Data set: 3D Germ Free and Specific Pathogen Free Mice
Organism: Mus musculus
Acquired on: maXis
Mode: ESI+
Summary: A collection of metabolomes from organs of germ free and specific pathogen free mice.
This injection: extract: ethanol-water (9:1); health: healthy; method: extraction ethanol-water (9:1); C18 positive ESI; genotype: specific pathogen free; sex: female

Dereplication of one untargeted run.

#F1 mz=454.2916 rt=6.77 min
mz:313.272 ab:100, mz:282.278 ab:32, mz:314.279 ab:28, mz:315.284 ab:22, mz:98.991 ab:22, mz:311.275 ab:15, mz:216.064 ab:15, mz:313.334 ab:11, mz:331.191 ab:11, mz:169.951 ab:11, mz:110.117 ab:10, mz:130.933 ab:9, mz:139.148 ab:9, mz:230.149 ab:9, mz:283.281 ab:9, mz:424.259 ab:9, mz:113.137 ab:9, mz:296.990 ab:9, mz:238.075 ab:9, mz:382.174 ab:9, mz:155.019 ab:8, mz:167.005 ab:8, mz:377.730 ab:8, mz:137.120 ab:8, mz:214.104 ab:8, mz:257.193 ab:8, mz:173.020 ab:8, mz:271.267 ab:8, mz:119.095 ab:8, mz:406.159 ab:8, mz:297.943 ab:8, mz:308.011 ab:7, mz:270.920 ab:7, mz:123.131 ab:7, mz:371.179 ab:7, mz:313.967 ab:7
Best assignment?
[M+H]+ of LPE 16:0, C21H44NO7P (rule-based lipid annotation).
Peaks: 139.148 C10H19+; 173.020 C3H10O6P+; 216.064 C5H15NO6P+; 282.278 C18H36NO+; 313.272 C19H37O3+

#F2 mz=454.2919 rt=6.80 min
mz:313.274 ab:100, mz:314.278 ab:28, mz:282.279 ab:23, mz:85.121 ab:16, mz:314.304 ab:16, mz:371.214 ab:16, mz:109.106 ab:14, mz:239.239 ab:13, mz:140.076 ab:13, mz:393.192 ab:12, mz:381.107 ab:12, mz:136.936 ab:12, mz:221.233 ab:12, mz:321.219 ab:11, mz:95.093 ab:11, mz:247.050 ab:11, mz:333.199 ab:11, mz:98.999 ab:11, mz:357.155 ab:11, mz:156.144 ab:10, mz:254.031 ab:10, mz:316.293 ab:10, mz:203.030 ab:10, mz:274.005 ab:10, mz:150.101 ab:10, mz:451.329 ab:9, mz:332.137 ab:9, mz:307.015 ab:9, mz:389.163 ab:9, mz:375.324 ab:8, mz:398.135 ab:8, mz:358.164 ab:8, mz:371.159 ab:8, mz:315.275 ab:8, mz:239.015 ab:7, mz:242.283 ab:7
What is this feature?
Lipid: LPE 16:0 (C21H44NO7P, [M+H]+).
Peaks: 242.283 C16H36N+; 282.279 C18H36NO+; 313.274 C19H37O3+; 314.304 C19H40NO2+; 321.219 C16H34O4P+

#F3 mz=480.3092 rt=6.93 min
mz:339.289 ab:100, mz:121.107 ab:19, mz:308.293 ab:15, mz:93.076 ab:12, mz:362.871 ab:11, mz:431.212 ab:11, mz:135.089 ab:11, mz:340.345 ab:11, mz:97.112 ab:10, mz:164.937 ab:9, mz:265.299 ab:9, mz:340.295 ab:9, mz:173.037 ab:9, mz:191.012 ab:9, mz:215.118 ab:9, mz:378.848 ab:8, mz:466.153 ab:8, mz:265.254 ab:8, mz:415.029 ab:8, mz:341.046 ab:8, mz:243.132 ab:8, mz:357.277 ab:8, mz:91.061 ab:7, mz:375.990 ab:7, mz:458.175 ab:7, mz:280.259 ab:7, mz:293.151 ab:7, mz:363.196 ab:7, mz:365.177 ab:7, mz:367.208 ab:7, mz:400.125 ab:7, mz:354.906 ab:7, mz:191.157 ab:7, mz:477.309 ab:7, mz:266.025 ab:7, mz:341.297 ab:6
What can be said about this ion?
LPE 18:1, C23H46NO7P, [M+H]+; lysophosphatidylethanolamine by its class-specific fragments.
Peaks: 173.037 C7H10O3P+; 265.254 C18H33O+; 293.151 C13H26O5P+; 308.293 C20H38NO+; 339.289 C21H39O3+

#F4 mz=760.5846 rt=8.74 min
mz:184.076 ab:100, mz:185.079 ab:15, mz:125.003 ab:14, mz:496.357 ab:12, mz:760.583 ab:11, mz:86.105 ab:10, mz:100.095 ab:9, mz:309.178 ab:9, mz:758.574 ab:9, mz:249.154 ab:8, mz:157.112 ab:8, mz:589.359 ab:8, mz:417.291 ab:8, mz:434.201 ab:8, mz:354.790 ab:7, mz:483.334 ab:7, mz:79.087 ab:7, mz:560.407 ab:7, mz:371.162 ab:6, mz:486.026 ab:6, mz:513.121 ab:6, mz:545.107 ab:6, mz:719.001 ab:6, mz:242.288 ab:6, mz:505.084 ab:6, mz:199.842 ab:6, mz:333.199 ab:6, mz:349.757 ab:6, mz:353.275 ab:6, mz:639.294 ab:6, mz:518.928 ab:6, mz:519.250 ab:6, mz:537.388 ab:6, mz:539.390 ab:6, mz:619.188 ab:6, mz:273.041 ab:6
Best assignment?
[M+H]+ of PC 34:1, C42H82NO8P.
Peaks: 184.076 C12H10NO+; 537.388 C28H58O7P+; 560.407 C30H59NO6P+; 760.583 precursor

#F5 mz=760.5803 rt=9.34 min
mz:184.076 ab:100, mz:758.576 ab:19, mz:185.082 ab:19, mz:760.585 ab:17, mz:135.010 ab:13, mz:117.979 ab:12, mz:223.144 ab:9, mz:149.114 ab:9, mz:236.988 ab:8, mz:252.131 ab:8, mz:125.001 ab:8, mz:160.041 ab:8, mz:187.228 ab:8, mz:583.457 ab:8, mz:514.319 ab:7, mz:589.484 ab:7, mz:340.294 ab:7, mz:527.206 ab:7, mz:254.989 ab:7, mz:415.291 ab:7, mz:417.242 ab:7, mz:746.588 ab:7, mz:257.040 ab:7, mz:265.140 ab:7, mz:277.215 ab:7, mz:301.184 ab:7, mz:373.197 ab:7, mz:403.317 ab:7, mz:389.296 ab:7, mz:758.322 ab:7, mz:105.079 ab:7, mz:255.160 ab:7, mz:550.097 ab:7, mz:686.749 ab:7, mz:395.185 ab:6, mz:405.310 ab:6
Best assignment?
[M+H]+ of PC 34:1, C42H82NO8P.
Peaks: 184.076 C12H10NO+; 255.160 C14H23O4+; 277.215 C18H29O2+; 760.585 precursor

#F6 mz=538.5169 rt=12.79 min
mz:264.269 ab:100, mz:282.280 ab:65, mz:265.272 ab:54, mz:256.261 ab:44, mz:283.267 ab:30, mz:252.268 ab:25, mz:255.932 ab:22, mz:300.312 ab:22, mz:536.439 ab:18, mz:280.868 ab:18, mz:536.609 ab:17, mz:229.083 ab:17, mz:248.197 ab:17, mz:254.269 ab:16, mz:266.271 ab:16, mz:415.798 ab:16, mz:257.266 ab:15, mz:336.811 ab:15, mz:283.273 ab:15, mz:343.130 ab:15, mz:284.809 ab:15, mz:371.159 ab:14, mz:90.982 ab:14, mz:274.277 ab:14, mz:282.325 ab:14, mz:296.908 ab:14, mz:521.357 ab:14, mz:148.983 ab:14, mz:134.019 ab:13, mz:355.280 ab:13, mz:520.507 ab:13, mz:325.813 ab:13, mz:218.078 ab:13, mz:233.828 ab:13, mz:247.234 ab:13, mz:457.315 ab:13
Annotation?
Lipid: Cer 18:1;O2/16:0 (C34H67NO3, [M+H]+).
Peaks: 252.268 C17H34N+; 264.269 C18H34N+; 282.280 C18H36NO+; 520.507 C34H66NO2+ (H2O lost)
